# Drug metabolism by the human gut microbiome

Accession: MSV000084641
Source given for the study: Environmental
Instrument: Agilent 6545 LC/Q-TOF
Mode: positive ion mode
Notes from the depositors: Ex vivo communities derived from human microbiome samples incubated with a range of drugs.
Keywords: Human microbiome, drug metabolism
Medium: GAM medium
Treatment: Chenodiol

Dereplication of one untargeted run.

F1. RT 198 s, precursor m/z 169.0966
strong (>30%): 107.060 [C6H7N2+ loss of C2H6O2] 108.067 115.054 137.077
medium (5-30%): 106.051 109.075 [C6H9N2+ loss of C2H4O2] 115.998 116.944 118.051 121.075 [C7H9N2+ loss of CH4O2] 122.997 131.057 163.085
Annotation?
Likely formula C8H12N2O2 ([M+H]+, ion C8H13N2O2+). Confidence 0.95.

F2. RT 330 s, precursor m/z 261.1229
strong (>30%): 107.049 [C7H7O+ loss of C7H10N2O2]
medium (5-30%): 113.070 [C5H9N2O+ loss of C9H8O2] 119.049 [C8H7O+ loss of C6H10N2O2] 136.075 [C8H10NO+ loss of C6H7NO2] 154.073
weak (<5%): 113.107
What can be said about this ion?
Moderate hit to cyclo(tyrosyl-prolyl), O=C1NC(Cc2ccc(O)cc2)C(=O)N2CCCC12; C14H16N2O3 as [M+H]+. The formula is firmer than the structure. Compound class: Organic acids and derivatives / Carboxylic acids and derivatives.

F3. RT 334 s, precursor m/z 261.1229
strong (>30%): 107.049 [C7H7O+ loss of C7H10N2O2]
medium (5-30%): 113.070 [C5H9N2O+ loss of C9H8O2] 119.048 [C8H7O+ loss of C6H10N2O2] 136.075 [C8H10NO+ loss of C6H7NO2] 154.073
Best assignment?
Tentative: cyclo(tyrosyl-prolyl) (C14H16N2O3, [M+H]+), O=C1NC(Cc2ccc(O)cc2)C(=O)N2CCCC12, or a close isomer. Class: Carboxylic acids and derivatives.

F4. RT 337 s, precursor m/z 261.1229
strong (>30%): 107.049 [C7H7O+ loss of C7H10N2O2]
medium (5-30%): 113.071 [C5H9N2O+ loss of C9H8O2] 119.049 [C8H7O+ loss of C6H10N2O2] 136.075 [C8H10NO+ loss of C6H7NO2] 154.073
Annotation?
C14H16N2O3, [M+H]+: cyclo(tyrosyl-prolyl) or an isomer (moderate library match). O=C1NC(Cc2ccc(O)cc2)C(=O)N2CCCC12. (Organic acids and derivatives > Carboxylic acids and derivatives)

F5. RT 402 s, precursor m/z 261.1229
strong (>30%): 103.054 [C8H7+ loss of C6H10N2O3] 120.080 [C8H10N+ loss of C6H7NO3]
medium (5-30%): 114.054 [C5H8NO2+ loss of C9H9NO] 126.042 169.060 [C7H9N2O3+ loss of C7H8] 170.068
weak (<5%): 170.094
What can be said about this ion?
Formula C14H16N2O3, ion [M+H]+. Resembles cyclo(Phe-4-Hyp) (O=C1NC(Cc2ccccc2)C(=O)N2CC(O)CC12) but not peak for peak; possibly an isomer. Compound class: Organic acids and derivatives > Carboxylic acids and derivatives.

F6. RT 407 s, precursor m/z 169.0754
strong (>30%): 115.054 [C9H7+ loss of C2H2N2]
medium (5-30%): 116.049 [C8H6N+ loss of C3H3N] 140.048 [C10H6N+ loss of CH3N] 141.057 142.064 [C10H8N+ loss of HCN] 169.075 [precursor]
Best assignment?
Putatively Norharman (C11H8N2, [M+H]+): c12ccccc1[nH]c1cnccc12 No standard was run, so an isomer is possible. Class: Organoheterocyclic compounds > Indoles and derivatives.

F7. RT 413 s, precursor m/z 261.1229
strong (>30%): 103.054 [C8H7+ loss of C6H10N2O3] 120.080 [C8H10N+ loss of C6H7NO3]
medium (5-30%): 114.054 [C5H8NO2+ loss of C9H9NO] 126.041 169.060 [C7H9N2O3+ loss of C7H8] 170.067
weak (<5%): 153.067 [C7H9N2O2+ loss of C7H8O]
Identity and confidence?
C14H16N2O3, [M+H]+: cyclo(Phe-4-Hyp) or an isomer (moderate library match). O=C1NC(Cc2ccccc2)C(=O)N2CC(O)CC12. (Organic acids and derivatives / Carboxylic acids and derivatives)

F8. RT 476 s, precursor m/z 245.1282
strong (>30%): 103.054 [C8H7+ loss of C6H10N2O2] 120.080 [C8H10N+ loss of C6H7NO2] 154.073
medium (5-30%): 105.070 [C8H9+ loss of C6H8N2O2] 112.026 137.070 [C7H9N2O+ loss of C7H8O] 153.065 [C7H9N2O2+ loss of C7H8] 172.111 [C12H14N+ loss of C2H3NO2]
weak (<5%): 125.070 [C6H9N2O+ loss of C8H8O] 126.078
Best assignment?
The ion is C14H17N2O2+. Likely class: Carboxylic acids and derivatives. Confidence 1.00.

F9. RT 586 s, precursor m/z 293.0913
strong (>30%): 104.049 [C7H6N+ loss of C10H7NO3] 116.049 [C8H6N+ loss of C9H7NO3] 120.044 [C7H6NO+ loss of C10H7NO2] 128.049 [C9H6N+ loss of C8H7NO3] 132.044 [C8H6NO+ loss of C9H7NO2] 144.044 [C9H6NO+ loss of C8H7NO2] 146.023 162.054 [C9H8NO2+ loss of C8H5NO] 233.070 [C15H9N2O+ loss of C2H4O2]
medium (5-30%): 105.032 [C7H5O+ loss of C10H8N2O2] 115.053 [C9H7+ loss of C8H6N2O3] 118.064 [C8H8N+ loss of C9H5NO3] 130.027 133.051 146.059 [C9H8NO+ loss of C8H5NO2] 148.039 [C8H6NO2+ loss of C9H7NO] 156.045 [C10H6NO+ loss of C7H7NO2] 172.038 [C10H6NO2+ loss of C7H7NO] 174.052 187.020 205.076 [C14H9N2+ loss of C3H4O3] 219.091 [C15H11N2+ loss of C2H2O3] 223.086 [C14H11N2O+ loss of C3H2O2] 247.085 [C16H11N2O+ loss of CH2O2]
weak (<5%): 130.066 [C9H8N+ loss of C8H5NO3] 190.050 [C10H8NO3+ loss of C7H5N] 204.079 [C15H10N+ loss of C2H3NO3] 234.078
Which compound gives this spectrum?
Likely formula C17H12N2O3 ([M+H]+, ion C17H13N2O3+). Confidence 0.94.
Candidates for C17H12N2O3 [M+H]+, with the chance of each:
O=C1CC2(O)c3ccccc3N3C(=O)c4ccccc4N1C32 30%
O=C1C2ON=C(c3ccccc3)C2C(=O)N1c1ccccc1 4%
none of these 66%

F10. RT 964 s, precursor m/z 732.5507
strong (>30%): 591.531 [C38H71O4+ loss of C2H8NO4P]
medium (5-30%): 109.101 [C8H13+] 111.115 [C8H15+] 123.116 [C9H15+] 165.164 [C12H21+] 239.235 [C16H31O+] 279.268 [C19H35O+] 313.272 [C19H37O3+] 322.307 [C21H40NO+] 353.301 [C22H41O3+]
weak (<5%): 121.101 [C9H13+] 135.114 163.148 [C12H19+] 177.160 261.254 341.299
What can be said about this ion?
PE 35:1, C40H78NO8P, [M+H]+; phosphatidylethanolamine by its class-specific fragments.

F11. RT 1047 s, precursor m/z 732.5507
strong (>30%): 591.531 [C38H71O4+ loss of C2H8NO4P]
medium (5-30%): 107.085 [C8H11+] 109.100 [C8H13+] 111.116 [C8H15+] 121.101 [C9H13+] 123.116 [C9H15+] 149.133 [C11H17+] 239.235 [C16H31O+] 313.271 [C19H37O3+] 322.306 [C21H40NO+] 353.306 [C22H41O3+]
weak (<5%): 135.116 [C10H15+] 137.132 [C10H17+] 195.002 279.266 [C19H35O+]
What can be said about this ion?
Fragments are those of a phosphatidylethanolamine. Mass fits PE 35:1, C40H78NO8P, as [M+H]+. Sum composition; the individual chains are not resolved.

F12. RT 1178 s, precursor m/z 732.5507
strong (>30%): 591.530 [C38H71O4+ loss of C2H8NO4P]
medium (5-30%): 109.099 [C8H13+] 111.115 [C8H15+] 123.116 [C9H15+] 239.238 [C16H31O+]
weak (<5%): 107.085 [C8H11+] 177.162 [C13H21+] 179.179 [C13H23+] 313.274 [C19H37O3+] 322.304
Which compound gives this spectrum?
phosphatidylethanolamine; PE 35:1; C40H78NO8P; [M+H]+.

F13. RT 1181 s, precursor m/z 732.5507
strong (>30%): 591.531 [C38H71O4+ loss of C2H8NO4P]
medium (5-30%): 109.100 [C8H13+] 111.116 [C8H15+] 123.116 [C9H15+] 135.115 [C10H15+] 137.130 163.146 [C12H19+] 239.237 [C16H31O+] 261.255 [C19H33+] 279.266 [C19H35O+] 313.271 [C19H37O3+] 322.305 353.295
weak (<5%): 113.095 [C7H13O+] 195.001
What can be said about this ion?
Level 3: PE 35:1 | C40H78NO8P | [M+H]+. Only the total of carbons and double bonds is known.
